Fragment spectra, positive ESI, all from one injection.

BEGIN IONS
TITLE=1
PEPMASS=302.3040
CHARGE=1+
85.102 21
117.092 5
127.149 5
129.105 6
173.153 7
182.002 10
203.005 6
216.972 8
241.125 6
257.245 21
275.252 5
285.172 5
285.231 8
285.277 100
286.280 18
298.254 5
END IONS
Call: Ion formula C18H40NO2+; adduct and structure open. Confidence 0.98. RT 732 s.
Structure candidates for C18H36O2 [M+NH4]+, most likely first: stearic acid, CCCCCCCCCCCCCCCCCC(=O)O 33%; other 67%
Annotated peaks: 285.277: C18H37O2+ (loss of NH3); 257.245: C16H33O2+ (loss of C2H7N); 173.153: C10H21O2+; 127.149: C9H19+

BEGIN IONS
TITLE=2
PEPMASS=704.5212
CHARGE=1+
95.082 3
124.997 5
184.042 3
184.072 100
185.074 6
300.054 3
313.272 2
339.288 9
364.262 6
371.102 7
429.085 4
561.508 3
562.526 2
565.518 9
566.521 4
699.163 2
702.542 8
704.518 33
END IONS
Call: Level 3: PC 30:1 | C38H74NO8P | [M+H]+. Only the total of carbons and double bonds is known. RT 742 s.
Annotated peaks: 704.518: C38H75NO8P+ precursor; 565.518: C36H69O4+; 339.288: C21H39O3+; 184.072: C5H15NO4P+

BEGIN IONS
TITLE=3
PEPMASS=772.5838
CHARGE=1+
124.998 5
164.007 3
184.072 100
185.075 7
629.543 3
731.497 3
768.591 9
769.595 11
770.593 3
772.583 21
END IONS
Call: Ion formula C43H83NO8P+; adduct and structure open. Class: Glycerophospholipids. Confidence 0.99. RT 744 s.
Annotated peaks: 772.583: C43H83NO8P+ precursor; 184.072: C5H15NO4P+; 124.998: C2H6O4P+

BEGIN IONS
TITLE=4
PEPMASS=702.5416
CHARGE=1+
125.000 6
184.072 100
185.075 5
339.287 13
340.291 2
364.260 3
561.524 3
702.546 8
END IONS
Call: Ion formula C39H77NO7P+; adduct and structure open. Confidence 0.96. RT 747 s.
Annotated peaks: 702.546: C39H77NO7P+ precursor; 339.287: C21H39O3+; 184.072: C5H15NO4P+; 125.000: C2H6O4P+

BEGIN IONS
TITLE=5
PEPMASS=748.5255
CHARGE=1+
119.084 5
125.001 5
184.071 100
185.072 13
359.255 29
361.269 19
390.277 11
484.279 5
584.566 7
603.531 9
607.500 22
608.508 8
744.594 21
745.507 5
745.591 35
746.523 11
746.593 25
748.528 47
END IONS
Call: Ion formula C43H75NO7P+; adduct and structure open. Class: Glycerophospholipids. Confidence 0.98. RT 770 s.
Annotated peaks: 748.528: C43H75NO7P+ precursor; 603.531: C39H71O4+; 484.279: C25H43NO6P+; 359.255: C23H35O3+; 184.071: C9H12O4+•

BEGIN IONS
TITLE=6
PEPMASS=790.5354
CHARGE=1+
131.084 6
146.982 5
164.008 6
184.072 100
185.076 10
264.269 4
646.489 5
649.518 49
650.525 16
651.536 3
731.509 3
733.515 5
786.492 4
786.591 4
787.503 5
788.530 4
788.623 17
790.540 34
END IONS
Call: Ion formula C45H77NO8P+; adduct and structure open. Confidence 0.98. RT 771 s.
Annotated peaks: 790.540: C45H77NO8P+ precursor; 733.515: C43H74O7P+ (loss of C2H3NO); 650.525: C39H73NO4P+; 649.518: C43H69O4+; 264.269: C18H34N+; 184.072: C5H15NO4P+; 131.084: C10H11+

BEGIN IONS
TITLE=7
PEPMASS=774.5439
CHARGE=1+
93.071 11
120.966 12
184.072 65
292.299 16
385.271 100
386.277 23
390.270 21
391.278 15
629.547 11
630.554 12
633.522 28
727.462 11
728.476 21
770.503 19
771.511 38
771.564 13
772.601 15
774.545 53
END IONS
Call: Ion formula C45H77NO7P+; adduct and structure open. Confidence 0.97. RT 794 s.
Annotated peaks: 774.545: C45H77NO7P+ precursor; 728.476: C43H69O7P+•; 633.522: C43H69O3+; 629.547: C41H73O4+; 292.299: C20H38N+; 184.072: C5H15NO4P+

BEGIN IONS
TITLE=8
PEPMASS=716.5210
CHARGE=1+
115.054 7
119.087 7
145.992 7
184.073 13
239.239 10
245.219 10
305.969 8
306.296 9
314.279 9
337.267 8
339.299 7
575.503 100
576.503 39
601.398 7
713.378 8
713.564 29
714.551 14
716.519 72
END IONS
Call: Ion formula C39H75NO8P+; adduct and structure open. Class: Glycerophospholipids. Confidence 0.99. RT 822 s.
Annotated peaks: 716.519: C39H75NO8P+ precursor; 575.503: C37H67O4+; 184.073: C5H15NO4P+; 115.054: C9H7+

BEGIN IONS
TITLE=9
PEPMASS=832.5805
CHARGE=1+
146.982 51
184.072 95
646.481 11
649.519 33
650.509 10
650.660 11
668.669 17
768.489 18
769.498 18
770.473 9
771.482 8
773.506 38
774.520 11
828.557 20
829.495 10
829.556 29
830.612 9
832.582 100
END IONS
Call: Ion formula C46H84NNaO8P+; adduct and structure open. Another ion of the same compound would help confirm this. Confidence 0.98. RT 824 s.
Annotated peaks: 832.582: C46H84NNaO8P+ precursor; 773.506: C43H75NaO8P+ (loss of C3H9N); 649.519: C43H69O4+; 146.982: C4H4O4P+

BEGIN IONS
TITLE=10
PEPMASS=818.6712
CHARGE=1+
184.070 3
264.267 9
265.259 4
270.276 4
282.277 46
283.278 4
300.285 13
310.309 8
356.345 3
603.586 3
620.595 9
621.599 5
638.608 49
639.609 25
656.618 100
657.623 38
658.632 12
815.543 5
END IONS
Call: C46H92NO10+; most likely C46H91NO10 as [M+H]+. No structure assigned. Confidence 0.95. RT 860 s.
Annotated peaks: 658.632: C40H84NO5+; 656.618: C40H82NO5+; 638.608: C40H80NO4+; 621.599: C44H77O+; 620.595: C40H78NO3+; 310.309: C20H40NO+; 282.277: C18H36NO+; 270.276: C17H36NO+; 264.267: C18H34N+

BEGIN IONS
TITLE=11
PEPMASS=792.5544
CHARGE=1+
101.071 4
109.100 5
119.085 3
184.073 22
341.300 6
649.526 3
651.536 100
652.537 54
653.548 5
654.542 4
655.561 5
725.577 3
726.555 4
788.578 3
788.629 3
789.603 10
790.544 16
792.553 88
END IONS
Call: Ion formula C45H79NO8P+; adduct and structure open. Confidence 0.96. RT 871 s.
Annotated peaks: 792.553: C45H79NO8P+ precursor; 655.561: C43H75O4+; 653.548: C43H73O4+; 651.536: C43H71O4+; 184.073: C5H15NO4P+; 109.100: C8H13+

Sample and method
Organism or sample type: Mus musculus
Acquired on: maXis
Preparation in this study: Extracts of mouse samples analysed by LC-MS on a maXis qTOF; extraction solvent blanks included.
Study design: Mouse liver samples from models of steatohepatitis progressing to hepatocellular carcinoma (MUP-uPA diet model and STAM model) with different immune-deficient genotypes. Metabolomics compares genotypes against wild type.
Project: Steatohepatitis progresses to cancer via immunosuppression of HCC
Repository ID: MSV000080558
